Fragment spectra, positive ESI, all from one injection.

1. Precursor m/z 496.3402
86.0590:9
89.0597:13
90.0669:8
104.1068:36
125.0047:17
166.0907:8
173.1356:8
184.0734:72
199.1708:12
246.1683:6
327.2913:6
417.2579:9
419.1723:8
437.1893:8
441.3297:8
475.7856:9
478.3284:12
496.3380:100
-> Lipid: LPC 16:0 (C24H50NO7P, [M+H]+). The spectrum gives chain length, not branching or attachment site. Retention time: 349 s.
Fragment ions: 496.3380 = C24H51NO7P+ (precursor) | 478.3284 = C24H49NO6P+ | 246.1683 = C12H24NO4+ | 184.0734 = C5H15NO4P+ | 104.1068 = C5H14NO+ | 86.0590 = C4H8NO+

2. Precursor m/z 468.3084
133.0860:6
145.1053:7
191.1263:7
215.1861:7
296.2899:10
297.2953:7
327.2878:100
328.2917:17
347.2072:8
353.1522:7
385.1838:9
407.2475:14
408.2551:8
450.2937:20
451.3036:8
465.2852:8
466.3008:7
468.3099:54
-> [M+H]+ of LPE 17:0, C22H46NO7P (rule-based lipid annotation). Retention time: 363 s.
Fragment ions: 468.3099 = C22H47NO7P+ (precursor) | 327.2878 = C20H39O3+ | 191.1263 = C9H19O4+

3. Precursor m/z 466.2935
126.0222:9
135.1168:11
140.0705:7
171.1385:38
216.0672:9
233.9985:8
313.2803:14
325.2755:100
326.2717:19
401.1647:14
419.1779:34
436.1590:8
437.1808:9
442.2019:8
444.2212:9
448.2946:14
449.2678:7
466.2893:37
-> lysophosphatidylethanolamine; LPE 17:1; C22H44NO7P; [M+H]+. Retention time: 343 s.
Fragment ions: 466.2893 = C22H45NO7P+ (precursor) | 449.2678 = C22H42O7P+ | 171.1385 = C10H19O2+ | 140.0705 = C7H10NO2+ | 135.1168 = C10H15+

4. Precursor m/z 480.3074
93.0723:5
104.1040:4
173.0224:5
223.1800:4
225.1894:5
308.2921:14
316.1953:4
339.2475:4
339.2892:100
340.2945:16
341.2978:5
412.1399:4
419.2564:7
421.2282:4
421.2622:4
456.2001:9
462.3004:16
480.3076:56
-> Lipid: LPE 18:1 (C23H46NO7P, [M+H]+). Double-bond position and branching are not determined. Retention time: 357 s.
Fragment ions: 480.3076 = C23H47NO7P+ (precursor) | 419.2564 = C21H40O6P+ | 339.2892 = C21H39O3+

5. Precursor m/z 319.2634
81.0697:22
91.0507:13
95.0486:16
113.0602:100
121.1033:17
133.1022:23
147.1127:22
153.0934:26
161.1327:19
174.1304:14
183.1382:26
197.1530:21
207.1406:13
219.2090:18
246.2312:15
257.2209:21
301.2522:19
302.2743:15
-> Composition C21H35O2+; not identified further. Confidence 0.99. Retention time: 394 s.
Structure candidates for C21H34O2 [M+H]+, most likely first: 3alpha-hydroxy-5alpha-pregnan-20-one, CC(=O)C1CCC2C3CCC4CC(O)CCC4(C)C3CCC12C: 46% | CC1CC(=O)CC2CCC3C(CCC4(C)C3CCC4(C)O)C12C: 7% | 5alpha-pregnan-20beta-ol-3-one, CC(O)C1CCC2C3CCC4CC(=O)CCC4(C)C3CCC12C: 6% | other: 41%
Fragment ions: 301.2522 = C21H33O+ | 219.2090 = C16H27+ | 197.1530 = C12H21O2+ | 183.1382 = C11H19O2+ | 161.1327 = C12H17+ | 113.0602 = C6H9O2+ | 95.0486 = C6H7O+ | 81.0697 = C6H9+

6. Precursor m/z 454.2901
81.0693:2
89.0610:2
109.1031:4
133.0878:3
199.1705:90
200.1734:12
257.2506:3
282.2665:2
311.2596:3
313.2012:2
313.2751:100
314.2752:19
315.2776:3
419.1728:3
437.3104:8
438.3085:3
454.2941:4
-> LPE 16:0, C21H44NO7P, [M+H]+; lysophosphatidylethanolamine by its class-specific fragments. Branching and the place of the chain on the backbone are not determined. Retention time: 339 s.

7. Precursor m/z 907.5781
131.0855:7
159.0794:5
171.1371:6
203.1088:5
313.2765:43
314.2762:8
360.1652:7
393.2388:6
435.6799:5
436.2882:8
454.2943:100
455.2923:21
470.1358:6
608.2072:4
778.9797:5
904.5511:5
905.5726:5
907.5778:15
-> Composition C42H89N2O14P2+; not identified further. Class: Glycerophospholipids. Confidence 1.00. Retention time: 347 s.
Fragment ions: 171.1371 = C10H19O2+ | 159.0794 = C11H11O+ | 131.0855 = C10H11+

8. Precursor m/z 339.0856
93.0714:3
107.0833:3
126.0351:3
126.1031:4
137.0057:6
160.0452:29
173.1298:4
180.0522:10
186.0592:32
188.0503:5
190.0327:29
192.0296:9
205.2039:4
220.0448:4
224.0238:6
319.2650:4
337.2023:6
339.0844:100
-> No confident match or formula. Retention time: 331 s.

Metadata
Species: Homo sapiens
Instrument: maXis impact HD
Run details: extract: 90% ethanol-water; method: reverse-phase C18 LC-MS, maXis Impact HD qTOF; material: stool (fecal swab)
Title: American Gut Phase 1 - Metabolomics
Keywords: human, stool, fecal, metabolome
